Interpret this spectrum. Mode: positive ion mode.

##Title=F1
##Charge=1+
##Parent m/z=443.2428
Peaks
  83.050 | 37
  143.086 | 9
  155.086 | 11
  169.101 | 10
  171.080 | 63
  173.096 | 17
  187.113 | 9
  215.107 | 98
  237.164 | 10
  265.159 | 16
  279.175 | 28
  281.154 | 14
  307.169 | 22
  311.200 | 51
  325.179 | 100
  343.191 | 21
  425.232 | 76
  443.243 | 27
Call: Fragments: 325.179 C21H25O3+, 215.107 C14H15O2+. The ion is C26H35O6+. Observed at 6.4 min.

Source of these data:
Organism or sample type: Stapelia gigantea
Acquired on: Orbitrap Fusion
Material: leaf
Setting: botanical garden, adult live plants
Study: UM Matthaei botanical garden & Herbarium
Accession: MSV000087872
